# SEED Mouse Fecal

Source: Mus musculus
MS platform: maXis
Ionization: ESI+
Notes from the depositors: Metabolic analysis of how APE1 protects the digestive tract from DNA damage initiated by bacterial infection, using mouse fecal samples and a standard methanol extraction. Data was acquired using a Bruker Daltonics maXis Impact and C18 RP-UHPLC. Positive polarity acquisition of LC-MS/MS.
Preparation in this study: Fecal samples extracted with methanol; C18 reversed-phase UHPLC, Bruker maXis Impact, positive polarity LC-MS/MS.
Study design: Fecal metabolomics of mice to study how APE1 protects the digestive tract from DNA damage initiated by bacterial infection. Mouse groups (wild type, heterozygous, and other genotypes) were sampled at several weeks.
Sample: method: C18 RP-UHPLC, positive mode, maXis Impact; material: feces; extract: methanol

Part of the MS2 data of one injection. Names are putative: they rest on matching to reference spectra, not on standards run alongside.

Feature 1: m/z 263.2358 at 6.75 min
[67.053, 16] (C5H7+ (C13H24O lost))|[79.053, 14] (C6H7+ (C12H24O lost))|[81.070, 59] (C6H9+ (C12H22O lost))|[83.084, 11] (C6H11+ (C12H20O lost))|[91.053, 18] (C7H7+ (C11H24O lost))|[93.069, 40] (C7H9+ (C11H22O lost))|[95.085, 100] (C7H11+ (C11H20O lost))|[96.089, 16]|[97.064, 10] (C6H9O+ (C12H22 lost))|[105.069, 42] (C8H9+ (C10H22O lost))|[107.086, 30] (C8H11+ (C10H20O lost))|[109.100, 36] (C8H13+ (C10H18O lost))|[111.080, 13] (C7H11O+ (C11H20 lost))|[119.085, 27] (C9H11+ (C9H20O lost))|[121.100, 55] (C9H13+ (C9H18O lost))|[123.079, 11] (C8H11O+ (C10H20 lost))|[123.116, 20] (C9H15+ (C9H16O lost))|[133.104, 19]|[135.116, 30] (C10H15+ (C8H16O lost))|[137.094, 8] (C9H13O+ (C9H18 lost))|[147.114, 16]|[149.130, 20]|[161.129, 11]|[163.148, 9] (C12H19+ (C6H12O lost))|[175.150, 9]|[219.210, 7] (C16H27+ (C2H4O lost))|[245.224, 10] (C18H29+ (H2O lost))|[263.235, 15] (precursor)
Annotation: Ion formula C18H31O+; adduct and structure open.

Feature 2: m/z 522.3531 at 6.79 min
[86.096, 4] (C5H12N+)|[104.106, 25] (C5H14NO+)|[105.110, 2]|[124.999, 6] (C2H6O4P+)|[166.061, 1]|[184.072, 100] (C5H15NO4P+)|[185.075, 6]|[186.076, 1]|[258.109, 3]|[339.288, 4]|[504.342, 5] (C26H51NO6P+ (H2O lost))|[505.346, 1]|[522.352, 17] (precursor)
Annotation: Level 3: LPC 18:1 | C26H52NO7P | [M+H]+.

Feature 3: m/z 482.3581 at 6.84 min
[86.096, 16] (C5H12N+)|[87.100, 2]|[95.086, 1]|[97.063, 1]|[98.985, 2] (H4O4P+)|[104.106, 100] (C5H14NO+)|[105.109, 4]|[121.062, 1]|[123.041, 4]|[124.999, 34] (C2H6O4P+)|[137.131, 1]|[166.061, 7] (C5H13NO3P+)|[181.025, 12]|[181.084, 3]|[184.072, 85] (C5H15NO4P+)|[185.075, 6]|[191.105, 1]|[193.080, 1]|[197.080, 1]|[209.077, 1]|[237.107, 2]|[240.098, 12]|[241.101, 1]|[251.126, 1]|[295.150, 1]|[327.287, 1]|[480.342, 34]|[482.358, 44] (precursor)
Annotation: C24H52NO6P, [M+H]+: LPC O-16:0 or an isomer (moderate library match).

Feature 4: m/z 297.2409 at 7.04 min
[71.085, 19] (C5H11+)|[79.054, 25] (C6H7+)|[81.069, 42] (C6H9+)|[83.085, 12] (C6H11+)|[91.054, 25] (C7H7+)|[93.069, 29] (C7H9+)|[95.085, 47] (C7H11+)|[97.064, 12] (C6H9O+)|[97.100, 11] (C7H13+)|[99.079, 30] (C6H11O+ (C12H22O2 lost))|[105.069, 30] (C8H9+ (C10H24O3 lost))|[107.085, 22] (C8H11+ (C10H22O3 lost))|[109.099, 17] (C8H13+ (C10H20O3 lost))|[119.084, 37] (C9H11+ (C9H22O3 lost))|[121.100, 31] (C9H13+ (C9H20O3 lost))|[131.084, 19] (C10H11+ (C8H22O3 lost))|[133.101, 11] (C10H13+ (C8H20O3 lost))|[135.116, 15] (C10H15+ (C8H18O3 lost))|[145.100, 21] (C11H13+ (C7H20O3 lost))|[147.116, 100] (C11H15+ (C7H18O3 lost))|[153.126, 19] (C10H17O+ (C8H16O2 lost))|[161.131, 10] (C12H17+ (C6H16O3 lost))|[163.147, 20] (C12H19+ (C6H14O3 lost))|[165.125, 19] (C11H17O+ (C7H16O2 lost))|[167.142, 15] (C11H19O+ (C7H14O2 lost))|[169.120, 13] (C10H17O2+ (C8H16O lost))|[173.132, 12]|[261.217, 11]
Annotation: Ion formula C18H33O3+; adduct and structure open.

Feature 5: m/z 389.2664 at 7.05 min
[81.069, 10] (C6H9+)|[107.084, 12] (C8H11+)|[109.102, 7] (C8H13+)|[119.084, 9] (C9H11+)|[121.101, 6] (C9H13+)|[123.043, 11] (C7H7O2+)|[123.078, 7] (C8H11O+)|[133.101, 5] (C10H13+)|[137.056, 5]|[137.096, 13] (C9H13O+)|[139.114, 5]|[159.114, 7]|[161.132, 5] (C12H17+)|[163.073, 9]|[164.086, 6]|[165.090, 100] (C10H13O2+)|[166.093, 16]|[169.088, 6]|[181.084, 7] (C10H13O3+)|[197.078, 9]|[199.147, 6] (C15H19+ (C9H18O4 lost))|[225.040, 6]|[255.115, 6]|[337.247, 8]|[351.162, 11]|[369.284, 5]|[387.197, 6]|[389.265, 10] (precursor)
Annotation: Best ion formula, uncertain: C24H37O4+.

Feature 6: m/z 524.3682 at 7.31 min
[86.095, 4]|[104.106, 28] (C5H14NO+)|[105.110, 2]|[123.041, 3]|[123.083, 1]|[124.083, 1]|[124.998, 6] (C2H6O4P+)|[137.096, 1]|[159.098, 1]|[179.105, 1]|[181.087, 2]|[184.072, 100] (C5H15NO4P+)|[185.076, 6]|[186.075, 1]|[193.082, 2]|[223.092, 1]|[237.110, 1]|[258.102, 1]|[341.305, 5] (C21H41O3+ (C5H14NO4P lost))|[342.306, 1]|[353.307, 1]|[506.355, 3]|[507.361, 2]|[524.368, 17] (precursor)
Annotation: lysophosphatidylcholine; LPC 18:0; C26H54NO7P; [M+H]+.

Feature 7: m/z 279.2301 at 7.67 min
[67.054, 35] (C5H7+)|[79.054, 15] (C6H7+)|[81.069, 79] (C6H9+ (C12H22O2 lost))|[83.085, 5] (C6H11+ (C12H20O2 lost))|[91.054, 5] (C7H7+ (C11H24O2 lost))|[93.069, 16] (C7H9+ (C11H22O2 lost))|[95.085, 100] (C7H11+ (C11H20O2 lost))|[97.063, 7] (C6H9O+ (C12H22O lost))|[105.068, 8]|[107.084, 18] (C8H11+ (C10H20O2 lost))|[109.063, 5] (C7H9O+ (C11H22O lost))|[109.100, 51] (C8H13+ (C10H18O2 lost))|[119.087, 8]|[121.099, 12] (C9H13+ (C9H18O2 lost))|[123.115, 18] (C9H15+ (C9H16O2 lost))|[131.084, 8] (C10H11+ (C8H20O2 lost))|[133.099, 9]|[135.116, 9] (C10H15+ (C8H16O2 lost))|[137.133, 8] (C10H17+ (C8H14O2 lost))|[145.101, 6] (C11H13+ (C7H18O2 lost))|[147.115, 5] (C11H15+ (C7H16O2 lost))|[149.021, 6]|[149.132, 15] (C11H17+ (C7H14O2 lost))|[159.116, 6]|[161.129, 7]|[173.132, 6]|[221.111, 5]|[279.226, 7]
Annotation: Lipid FA 18:3 (C18H30O2, [M+H]+), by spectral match. Belongs to fatty acid.

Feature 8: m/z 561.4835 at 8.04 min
[81.069, 27] (C6H9+)|[83.085, 37] (C6H11+)|[95.085, 53] (C7H11+)|[97.100, 60] (C7H13+)|[109.100, 53] (C8H13+)|[111.116, 46] (C8H15+)|[119.084, 27] (C9H11+)|[121.100, 33] (C9H13+)|[123.041, 24]|[123.116, 36] (C9H15+)|[133.100, 43] (C10H13+)|[135.116, 35] (C10H15+)|[137.132, 23] (C10H17+)|[147.115, 53] (C11H15+)|[149.131, 38] (C11H17+)|[151.110, 29] (C10H15O+)|[151.147, 25] (C11H19+)|[161.131, 46] (C12H17+)|[163.147, 41] (C12H19+)|[165.126, 25] (C11H17O+)|[175.147, 40] (C13H19+)|[179.141, 30] (C12H19O+)|[189.163, 31] (C14H21+)|[193.157, 27] (C13H21O+)|[245.224, 100] (C18H29+)|[263.235, 91] (C18H31O+)|[543.475, 27] (C36H63O3+ (H2O lost))|[561.483, 72] (precursor)
Annotation: Ion formula C36H65O4+; adduct and structure open.

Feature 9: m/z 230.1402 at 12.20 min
[66.035, 3] (C4H4N+ (C8H12N4 lost))|[82.065, 5] (C5H8N+ (C7H8N4 lost))|[83.061, 3]|[107.060, 32] (C6H7N2+ (C6H9N3 lost))|[108.066, 3]|[110.071, 2]|[121.077, 2]|[124.087, 55] (C6H10N3+ (C6H6N2 lost))|[125.071, 2]|[125.087, 4]|[131.062, 3]|[137.095, 3]|[147.089, 2]|[148.087, 75] (C8H10N3+ (C4H6N2 lost))|[149.080, 19] (C7H9N4+ (C5H7N lost))|[150.084, 3]|[172.087, 12] (C10H10N3+ (C2H6N2 lost))|[186.096, 2]|[189.112, 18] (C10H13N4+ (C2H3N lost))|[213.113, 8] (C12H13N4+ (NH3 lost))|[228.270, 2]|[230.140, 100] (precursor)
Annotation: Ion formula C12H16N5+; adduct and structure open. Likely class: Diazines.
